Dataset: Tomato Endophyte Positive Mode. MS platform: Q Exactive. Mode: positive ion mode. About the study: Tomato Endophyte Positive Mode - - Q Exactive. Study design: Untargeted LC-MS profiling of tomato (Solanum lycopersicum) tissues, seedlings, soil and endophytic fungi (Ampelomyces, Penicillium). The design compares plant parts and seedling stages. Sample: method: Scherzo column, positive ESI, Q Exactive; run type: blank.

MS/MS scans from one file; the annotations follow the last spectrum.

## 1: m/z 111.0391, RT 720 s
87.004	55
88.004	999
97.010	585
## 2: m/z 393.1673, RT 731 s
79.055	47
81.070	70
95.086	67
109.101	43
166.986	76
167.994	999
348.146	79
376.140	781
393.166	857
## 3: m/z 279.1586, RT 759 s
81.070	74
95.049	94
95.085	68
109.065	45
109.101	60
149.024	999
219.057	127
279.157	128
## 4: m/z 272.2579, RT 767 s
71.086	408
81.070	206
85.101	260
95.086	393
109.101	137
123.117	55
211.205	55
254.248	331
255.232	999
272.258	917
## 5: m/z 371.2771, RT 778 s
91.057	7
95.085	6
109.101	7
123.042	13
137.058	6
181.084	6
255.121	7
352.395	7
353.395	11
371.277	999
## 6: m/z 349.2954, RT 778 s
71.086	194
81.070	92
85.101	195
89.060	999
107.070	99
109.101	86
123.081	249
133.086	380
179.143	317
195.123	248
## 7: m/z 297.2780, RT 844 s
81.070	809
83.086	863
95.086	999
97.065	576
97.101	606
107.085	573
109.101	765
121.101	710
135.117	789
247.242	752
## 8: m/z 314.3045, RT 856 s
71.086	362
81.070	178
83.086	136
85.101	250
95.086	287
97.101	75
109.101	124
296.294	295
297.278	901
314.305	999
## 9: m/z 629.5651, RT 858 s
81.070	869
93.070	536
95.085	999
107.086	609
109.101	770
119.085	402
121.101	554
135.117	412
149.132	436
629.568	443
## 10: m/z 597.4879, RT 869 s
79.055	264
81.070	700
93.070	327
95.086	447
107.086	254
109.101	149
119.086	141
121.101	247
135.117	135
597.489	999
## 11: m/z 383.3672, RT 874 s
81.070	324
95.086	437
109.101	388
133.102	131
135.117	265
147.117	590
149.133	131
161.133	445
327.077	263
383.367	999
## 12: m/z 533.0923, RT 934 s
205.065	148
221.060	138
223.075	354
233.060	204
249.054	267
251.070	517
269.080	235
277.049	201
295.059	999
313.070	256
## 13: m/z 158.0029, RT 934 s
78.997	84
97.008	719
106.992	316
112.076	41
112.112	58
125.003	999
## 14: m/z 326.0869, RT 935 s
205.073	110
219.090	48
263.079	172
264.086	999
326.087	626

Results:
1 (111.0391): Unknown.
2 (393.1673): Ion C20H29N2O2S2+, likely [M+H]+ of C20H28N2O2S2; structure open. Likely class: Benzothiazoles.
Assigned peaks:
m/z 79.055 C6H7+
m/z 81.070 C6H9+
m/z 95.086 C7H11+
m/z 109.101 C8H13+
m/z 167.994 C7H6NS2+
m/z 348.146 C19H26NOS2+
m/z 376.140 C20H26NO2S2+
m/z 393.166 C20H29N2O2S2+ precursor
3 (279.1586): Ion formula C16H23O4+; adduct and structure open. Likely class: Benzene and substituted derivatives.
Assigned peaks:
m/z 81.070 C6H9+
m/z 95.049 C6H7O+
m/z 95.085 C7H11+
m/z 109.065 C7H9O+
m/z 109.101 C8H13+
m/z 149.024 C8H5O3+
m/z 279.157 C16H23O4+ precursor
4 (272.2579): [M+H]+ of Myristoyl Ethanolamide (C16H33NO2); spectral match. CCCCCCCCCCCCCC(=O)NCCO Shorthand NAE 14:0. Chain isomers are possible.
Assigned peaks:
m/z 71.086 C5H11+
m/z 81.070 C6H9+
m/z 85.101 C6H13+
m/z 95.086 C7H11+
m/z 109.101 C8H13+
m/z 123.117 C9H15+
m/z 211.205 C14H27O+
m/z 254.248 C16H32NO+
m/z 255.232 C16H31O2+
m/z 272.258 C16H34NO2+ precursor
5 (371.2771): Ion C19H40NaO5+, likely [M+Na]+ of C19H40O5; structure open. This ion alone may not settle the call.
Assigned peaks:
m/z 95.085 C7H11+
m/z 109.101 C8H13+
m/z 371.277 C19H40NaO5+ precursor
6 (349.2954): Ion C19H41O5+, likely [M+H]+ of C19H40O5; structure open.
Assigned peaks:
m/z 71.086 C5H11+
m/z 81.070 C6H9+
m/z 85.101 C6H13+
m/z 107.070 C4H11O3+
m/z 109.101 C8H13+
m/z 123.081 C8H11O+
m/z 179.143 C12H19O+
m/z 195.123 C8H19O5+
Structure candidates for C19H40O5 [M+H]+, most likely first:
2-[2-[2-(2-undecoxyethoxy)ethoxy]ethoxy]ethanol, CCCCCCCCCCCOCCOCCOCCOCCO (0.47)
something else (0.53)
7 (297.2780): Ion formula C19H37O2+; adduct and structure open.
Assigned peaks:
m/z 81.070 C6H9+
m/z 83.086 C6H11+
m/z 95.086 C7H11+
m/z 97.065 C6H9O+
m/z 97.101 C7H13+
m/z 107.085 C8H11+
m/z 109.101 C8H13+
m/z 121.101 C9H13+
m/z 135.117 C10H15+
m/z 247.242 C18H31+
8 (314.3045): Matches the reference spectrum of Heptadecanoyl Ethanolamide. Formula C19H39NO2, ion [M+H]+, structure CCCCCCCCCCCCCCCCC(=O)NCCO. In shorthand, NAE 17:0. The spectrum does not place double bonds or branches.
Assigned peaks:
m/z 71.086 C5H11+
m/z 81.070 C6H9+
m/z 83.086 C6H11+
m/z 85.101 C6H13+
m/z 95.086 C7H11+
m/z 97.101 C7H13+
m/z 109.101 C8H13+
m/z 296.294 C19H38NO+
m/z 297.278 C19H37O2+
m/z 314.305 C19H40NO2+ precursor
9 (629.5651): C45H73O+ fits the precursor and fragments; [M+H]+ of C45H72O. Structure not assigned.
Assigned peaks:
m/z 81.070 C6H9+
m/z 93.070 C7H9+
m/z 95.085 C7H11+
m/z 107.086 C8H11+
m/z 109.101 C8H13+
m/z 119.085 C9H11+
m/z 121.101 C9H13+
m/z 135.117 C10H15+
m/z 149.132 C11H17+
m/z 629.568 C45H73O+ precursor
10 (597.4879): Ion formula C39H65O4+; adduct and structure open. Confidence 1.00.
Assigned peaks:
m/z 79.055 C6H7+
m/z 81.070 C6H9+
m/z 93.070 C7H9+
m/z 95.086 C7H11+
m/z 107.086 C8H11+
m/z 109.101 C8H13+
m/z 119.086 C9H11+
m/z 121.101 C9H13+
m/z 135.117 C10H15+
m/z 597.489 C39H65O4+ precursor
11 (383.3672): Ion formula C28H47+; adduct and structure open. Confidence 1.00.
Assigned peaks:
m/z 81.070 C6H9+
m/z 95.086 C7H11+
m/z 109.101 C8H13+
m/z 133.102 C10H13+
m/z 135.117 C10H15+
m/z 147.117 C11H15+
m/z 149.133 C11H17+
m/z 161.133 C12H17+
m/z 383.367 C28H47+ precursor
Structure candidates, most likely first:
Campesterol, CC(C)C(C)CCC(C)C1CCC2C3CC=C4CC(O)CCC4(C)C3CCC12C as [M+H-H2O]+ (0.26)
6alpha-hydroxycampestanol, CC(C)C(C)CCC(C)C1CCC2C3CC(O)C4CC(O)CCC4(C)C3CCC12C as [M+H-2H2O]+ (0.04)
something else (0.70)
12 (533.0923): Level 4: C24H21O14+.
Assigned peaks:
m/z 205.065 C15H9O+
m/z 221.060 C15H9O2+
m/z 223.075 C15H11O2+
m/z 233.060 C16H9O2+
m/z 249.054 C16H9O3+
m/z 251.070 C16H11O3+
m/z 269.080 C16H13O4+
m/z 277.049 C17H9O4+
m/z 295.059 C17H11O5+
m/z 313.070 C17H13O6+
13 (158.0029): Unassigned.
14 (326.0869): Best formula C14H15NO8 as [M+H]+; not identified further.
Assigned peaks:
m/z 205.073 C11H11NO3+•
m/z 263.079 C13H13NO5+•
m/z 264.086 C13H14NO5+
m/z 326.087 C14H16NO8+ precursor
